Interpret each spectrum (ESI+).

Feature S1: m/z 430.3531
strong (>30%): 81.0701 [C6H9+] 83.0858 [C6H11+] 93.0700 [C7H9+] 95.0857 [C7H11+] 97.1014 [C7H13+] 107.0856 [C8H11+] 109.1013 [C8H13+] 121.1013 [C9H13+] 123.1170 [C9H15+] 133.1014 [C10H13+] 135.1171 [C10H15+] 137.1325 [C10H17+] 151.1486 [C11H19+] 331.2649 335.2945 [C22H39O2+] 345.2788 [C23H37O2+] 349.2742 [C22H37O3+] 363.2902 [C23H39O3+]
medium (5-30%): 119.0855 [C9H11+] 147.1171 [C11H15+] 163.1487 [C12H19+] 381.3026
Interpretation: Ion C24H48NO5+, likely [M+NH4]+ of C24H44O5; structure open. tR 11.1 min.

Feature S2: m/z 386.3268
strong (>30%): 81.0701 [C6H9+] 95.0856 [C7H11+] 107.0856 [C8H11+] 109.1013 [C8H13+] 121.1013 [C9H13+] 123.1169 [C9H15+] 133.1013 [C10H13+] 135.1169 [C10H15+] 137.1326 [C10H17+] 149.1327 [C11H17+] 151.1482 [C11H19+] 163.1484 [C12H19+] 277.2167 291.2325 [C19H31O2+] 291.2685 [C20H35O+] 305.2115 309.2430 [C19H33O3+] 319.2640 [C21H35O2+] 337.2745 [C21H37O3+]
medium (5-30%): 83.0857 [C6H11+] 93.0700 [C7H9+] 319.2269
Interpretation: Ion C22H44NO4+, likely [M+NH4]+ of C22H40O4; structure open. Likely class: Fatty Acyls. tR 10.8 min.

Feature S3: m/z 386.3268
strong (>30%): 337.2742 [C21H37O3+]
medium (5-30%): 81.0701 [C6H9+] 95.0856 [C7H11+] 109.1013 [C8H13+] 121.1013 [C9H13+] 123.1170 [C9H15+] 135.1170 [C10H15+] 149.1328 [C11H17+] 291.2685 [C20H35O+] 309.2787 [C20H37O2+] 319.2635 [C21H35O2+]
weak (<5%): 83.0858 [C6H11+] 93.0700 [C7H9+] 97.1013 [C7H13+] 107.0857 [C8H11+] 273.2580 [C20H33+] 301.2527 [C21H33O+]
Interpretation: Ion formula C22H44NO4+; adduct and structure open. tR 11.0 min.

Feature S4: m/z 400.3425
strong (>30%): 81.0702 [C6H9+] 95.0857 [C7H11+] 109.1014 [C8H13+] 135.1170 [C10H15+] 305.2484 [C20H33O2+] 305.2849 [C21H37O+] 333.2800 [C22H37O2+] 351.2906 [C22H39O3+]
medium (5-30%): 83.0857 [C6H11+] 93.0700 [C7H9+] 97.1014 [C7H13+] 107.0857 [C8H11+] 121.1014 [C9H13+] 123.1169 [C9H15+] 133.1015 [C10H13+] 137.1328 [C10H17+] 149.1329 [C11H17+] 163.1485 [C12H19+] 291.2327 319.2275 323.2589 [C20H35O3+] 337.2742 [C21H37O3+]
Interpretation: Ion formula C23H46NO4+; adduct and structure open. tR 11.0 min.

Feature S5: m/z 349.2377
strong (>30%): 233.1540 [C15H21O2+]
medium (5-30%): 85.0650 [C5H9O+] 261.1854 [C17H25O2+] 317.2116 [C20H29O3+] 349.2380 [C21H33O4+ precursor]
Interpretation: Ion formula C21H33O4+; adduct and structure open. tR 11.0 min.

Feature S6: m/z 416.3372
strong (>30%): 81.0702 [C6H9+] 83.0858 [C6H11+] 93.0700 [C7H9+] 95.0856 [C7H11+] 97.1014 [C7H13+] 107.0857 [C8H11+] 109.1013 [C8H13+] 121.1013 [C9H13+] 123.1170 [C9H15+] 133.1012 [C10H13+] 135.1169 [C10H15+] 181.1227 [C11H17O2+] 289.2165 307.2275 317.2115 321.2781 331.2632 [C22H35O2+] 335.2588 [C21H35O3+] 349.2738 [C22H37O3+] 367.2854 [C22H39O4+]
medium (5-30%): 137.0966 [C9H13O+] 149.1329 [C11H17+]
Interpretation: Ion C23H46NO5+, likely [M+NH4]+ of C23H42O5; structure open. tR 10.9 min.

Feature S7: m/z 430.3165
strong (>30%): 331.2273 [C21H31O3+] 363.2524 [C22H35O4+]
medium (5-30%): 81.0701 [C6H9+] 93.0701 [C7H9+] 95.0493 [C6H7O+] 95.0857 [C7H11+] 107.0856 [C8H11+] 109.1013 [C8H13+] 115.0577 119.0857 [C9H11+] 121.1013 [C9H13+] 123.0806 [C8H11O+] 123.1169 [C9H15+] 133.1014 [C10H13+] 135.1169 [C10H15+] 145.0683 289.2167 303.2323 [C20H31O2+] 321.1888 321.2430 [C20H33O3+] 349.2381 [C21H33O4+] 353.2147
Interpretation: Ion C23H44NO6+, likely [M+NH4]+ of C23H40O6; structure open. tR 10.9 min.

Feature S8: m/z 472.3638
strong (>30%): 345.2794 [C23H37O2+] 373.2743 [C24H37O3+] 391.2847 [C24H39O4+]
medium (5-30%): 81.0702 [C6H9+] 93.0700 [C7H9+] 95.0856 [C7H11+] 107.0856 [C8H11+] 109.1013 [C8H13+] 111.0442 [C6H7O2+] 121.1013 [C9H13+] 123.1170 [C9H15+] 131.0858 [C10H11+] 133.1013 [C10H13+] 135.1170 [C10H15+] 147.1171 [C11H15+] 149.1328 [C11H17+] 327.2685 [C23H35O+] 355.2635 [C24H35O2+] 363.2909 377.3080 405.2994 [C25H41O4+] 423.3122 [C25H43O5+]
Interpretation: Ion C26H50NO6+, likely [M+NH4]+ of C26H46O6; structure open. tR 11.0 min.

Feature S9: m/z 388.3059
strong (>30%): 81.0701 [C6H9+] 95.0856 [C7H11+] 109.1012 [C8H13+] 261.2215 [C18H29O+] 289.2164 [C19H29O2+] 293.2477 [C19H33O2+] 307.2269 [C19H31O3+] 339.2530 [C20H35O4+]
medium (5-30%): 97.1013 [C7H13+] 121.1012 [C9H13+] 123.1168 [C9H15+] 135.1168 [C10H15+] 137.1325 [C10H17+] 147.1169 [C11H15+] 149.1326 [C11H17+] 161.1326 [C12H17+] 165.1275 [C11H17O+] 179.1431 [C12H19O+] 243.2109 [C18H27+] 263.2372 [C18H31O+] 279.2321 [C18H31O2+] 325.2375 [C19H33O4+]
Interpretation: Ion formula C21H42NO5+; adduct and structure open. tR 10.9 min.

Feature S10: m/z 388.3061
strong (>30%): 279.2323 [C18H31O2+] 289.2166 [C19H29O2+] 307.2272 [C19H31O3+] 325.2378 [C19H33O4+]
medium (5-30%): 81.0702 [C6H9+] 83.0858 [C6H11+] 93.0700 [C7H9+] 95.0856 [C7H11+] 107.0857 [C8H11+] 109.1013 [C8H13+] 111.0442 [C6H7O2+] 121.1013 [C9H13+] 123.1169 [C9H15+] 133.1014 [C10H13+] 135.1170 [C10H15+] 147.1170 [C11H15+] 149.1328 [C11H17+] 243.2117 [C18H27+] 251.2375 [C17H31O+] 261.2218 [C18H29O+] 271.2059 [C19H27O+] 339.2523
Interpretation: Ion C21H42NO5+, likely [M+NH4]+ of C21H38O5; structure open. tR 11.0 min.

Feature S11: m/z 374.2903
strong (>30%): 265.2165 [C17H29O2+] 293.2113 [C18H29O3+] 311.2220 [C18H31O4+]
medium (5-30%): 81.0701 [C6H9+] 93.0700 [C7H9+] 95.0856 [C7H11+] 107.0856 [C8H11+] 109.1013 [C8H13+] 111.0441 [C6H7O2+] 121.1013 [C9H13+] 123.1169 [C9H15+] 133.1013 [C10H13+] 135.1169 [C10H15+] 219.2109 229.1953 [C17H25+] 237.2215 [C16H29O+] 247.2060 [C17H27O+] 275.2009 [C18H27O2+] 325.2369 [C19H33O4+]
weak (<5%): 83.0857 [C6H11+] 147.1170 [C11H15+] 257.1902 [C18H25O+]
Interpretation: Ion C20H40NO5+, likely [M+NH4]+ of C20H36O5; structure open. tR 10.9 min.

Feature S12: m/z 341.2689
strong (>30%): 291.2321 [C19H31O2+] 309.2426 [C19H33O3+]
medium (5-30%): 81.0701 [C6H9+] 83.0857 [C6H11+] 93.0700 [C7H9+] 95.0856 [C7H11+] 97.1013 [C7H13+] 107.0856 [C8H11+] 109.1013 [C8H13+] 121.1012 [C9H13+] 123.1169 [C9H15+] 133.1013 [C10H13+] 135.1168 [C10H15+] 137.0962 [C9H13O+] 149.1326 [C11H17+] 155.1067 [C9H15O2+] 161.1327 [C12H17+] 245.2266 [C18H29+] 263.2372 [C18H31O+] 273.2214 [C19H29O+] 281.2478 [C18H33O2+] 323.2574
Interpretation: Ion formula C20H37O4+; adduct and structure open. tR 10.8 min.

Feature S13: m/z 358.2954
strong (>30%): 291.2322 [C19H31O2+] 309.2428 [C19H33O3+]
medium (5-30%): 81.0701 [C6H9+] 83.0857 [C6H11+] 95.0856 [C7H11+] 97.1013 [C7H13+] 107.0857 [C8H11+] 109.1013 [C8H13+] 121.1013 [C9H13+] 123.1170 [C9H15+] 155.1068 [C9H15O2+] 245.2266 [C18H29+] 263.2373 [C18H31O+] 281.2480 [C18H33O2+] 323.2580 [C20H35O3+] 327.2533 [C19H35O4+]
weak (<5%): 85.0650 [C5H9O+] 135.1169 [C10H15+] 149.1327 [C11H17+] 273.2216 [C19H29O+] 294.2150
Interpretation: Ion C20H40NO4+, likely [M+NH4]+ of C20H36O4; structure open. tR 10.8 min.

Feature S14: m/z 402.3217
strong (>30%): 81.0701 [C6H9+] 95.0856 [C7H11+] 109.1013 [C8H13+] 123.1169 [C9H15+] 275.2373 [C19H31O+] 293.2478 [C19H33O2+] 303.2323 [C20H31O2+] 307.2634 [C20H35O2+] 321.2429 [C20H33O3+] 339.2535 [C20H35O4+] 353.2690 [C21H37O4+]
medium (5-30%): 83.0857 [C6H11+] 97.1013 [C7H13+] 121.1013 [C9H13+] 135.1169 [C10H15+] 137.1326 [C10H17+] 149.1327 [C11H17+] 161.1328 [C12H17+] 175.1483 [C13H19+] 257.2270 [C19H29+] 277.2529 [C19H33O+] 285.2217 [C20H29O+]
Interpretation: Ion formula C22H44NO5+; adduct and structure open. tR 11.1 min.

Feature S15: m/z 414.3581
strong (>30%): 81.0702 [C6H9+] 83.0859 [C6H11+] 93.0701 [C7H9+] 95.0857 [C7H11+] 107.0857 [C8H11+] 109.1014 [C8H13+] 121.1013 [C9H13+] 123.1170 [C9H15+] 133.1014 [C10H13+] 135.1169 [C10H15+] 137.1328 [C10H17+] 149.1329 [C11H17+] 319.2638 [C21H35O2+] 319.3000 [C22H39O+] 337.2740 [C21H37O3+] 347.2582 347.2958 [C23H39O2+] 365.3060 [C23H41O3+]
medium (5-30%): 97.1012 [C7H13+] 119.0855 [C9H11+] 147.1172 [C11H15+] 333.2427
Interpretation: Ion formula C24H48NO4+; adduct and structure open. tR 11.1 min.

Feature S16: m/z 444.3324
strong (>30%): 81.0702 [C6H9+] 95.0857 [C7H11+] 345.2432 [C22H33O3+] 377.2662
medium (5-30%): 83.0858 [C6H11+] 93.0700 [C7H9+] 97.1013 [C7H13+] 105.0700 [C8H9+] 107.0856 [C8H11+] 109.1013 [C8H13+] 119.0856 [C9H11+] 121.1014 [C9H13+] 123.1170 [C9H15+] 133.1013 [C10H13+] 135.1169 [C10H15+] 147.1174 [C11H15+] 149.1328 [C11H17+] 303.2324 317.2483 [C21H33O2+] 335.2585 [C21H35O3+] 359.2953 363.2532 [C22H35O4+]
Interpretation: Ion C24H46NO6+, likely [M+NH4]+ of C24H42O6; structure open. tR 11.0 min.

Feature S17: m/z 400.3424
strong (>30%): 81.0702 [C6H9+] 95.0856 [C7H11+] 109.1013 [C8H13+] 121.1013 [C9H13+] 123.1169 [C9H15+] 135.1170 [C10H15+] 149.1328 [C11H17+] 287.2739 [C21H35+] 305.2479 [C20H33O2+] 305.2844 [C21H37O+] 319.2277 333.2792 [C22H37O2+] 351.2899 [C22H39O3+]
medium (5-30%): 83.0858 [C6H11+] 85.0650 [C5H9O+] 93.0700 [C7H9+] 97.1013 [C7H13+] 107.0856 [C8H11+] 137.1326 [C10H17+] 163.1487 [C12H19+] 191.1797 [C14H23+] 315.2676
Interpretation: Ion formula C23H46NO4+; adduct and structure open. tR 11.1 min.

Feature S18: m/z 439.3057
strong (>30%): 95.0493 [C6H7O+] 109.1013 [C8H13+] 169.0862 [C9H13O3+]
medium (5-30%): 81.0701 [C6H9+] 83.0494 [C5H7O+] 93.0700 [C7H9+] 95.0856 [C7H11+] 105.0701 [C8H9+] 107.0857 [C8H11+] 109.0650 [C7H9O+] 121.1013 [C9H13+] 123.1170 [C9H15+] 133.1014 [C10H13+] 135.1170 [C10H15+] 137.0599 [C8H9O2+] 141.0911 [C8H13O2+] 145.1014 [C11H13+] 151.1119 [C10H15O+] 159.1171 [C12H15+] 193.1589 [C13H21O+] 219.1384 [C14H19O2+] 421.3139
Interpretation: Ion C25H43O6+, likely [M+H]+ of C25H42O6; structure open. tR 10.8 min.

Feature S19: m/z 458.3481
strong (>30%): 359.2585 [C23H35O3+] 377.2691 [C23H37O4+]
medium (5-30%): 81.0702 [C6H9+] 83.0857 [C6H11+] 93.0700 [C7H9+] 95.0856 [C7H11+] 107.0858 [C8H11+] 109.1014 [C8H13+] 119.0857 [C9H11+] 121.1013 [C9H13+] 123.1169 [C9H15+] 133.1014 [C10H13+] 135.1169 [C10H15+] 147.1171 [C11H15+] 313.2535 [C22H33O+] 331.2635 [C22H35O2+] 341.2481 [C23H33O2+] 349.2744 [C22H37O3+] 363.2896 [C23H39O3+] 373.3112 391.2822 409.2955 [C24H41O5+]
Interpretation: Ion C25H48NO6+, likely [M+NH4]+ of C25H44O6; structure open. tR 11.1 min.

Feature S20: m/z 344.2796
strong (>30%): 277.2165 [C18H29O2+]
medium (5-30%): 90.0550 231.2110 [C17H27+] 249.2215 [C17H29O+] 259.2060 [C18H27O+] 295.2271 [C18H31O3+] 309.2426 [C19H33O3+] 313.2376 [C18H33O4+]
weak (<5%): 81.0701 [C6H9+] 95.0856 [C7H11+]
Interpretation: Ion formula C19H38NO4+; adduct and structure open. tR 10.8 min.

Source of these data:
Instrument: Q Exactive
Preparation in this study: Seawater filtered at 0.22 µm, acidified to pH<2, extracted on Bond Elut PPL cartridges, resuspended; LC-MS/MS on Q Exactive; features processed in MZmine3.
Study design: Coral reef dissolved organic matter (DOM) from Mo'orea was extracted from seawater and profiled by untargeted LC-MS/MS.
Run type: standard
Method: Q Exactive LC-MS/MS, PPL extract
Data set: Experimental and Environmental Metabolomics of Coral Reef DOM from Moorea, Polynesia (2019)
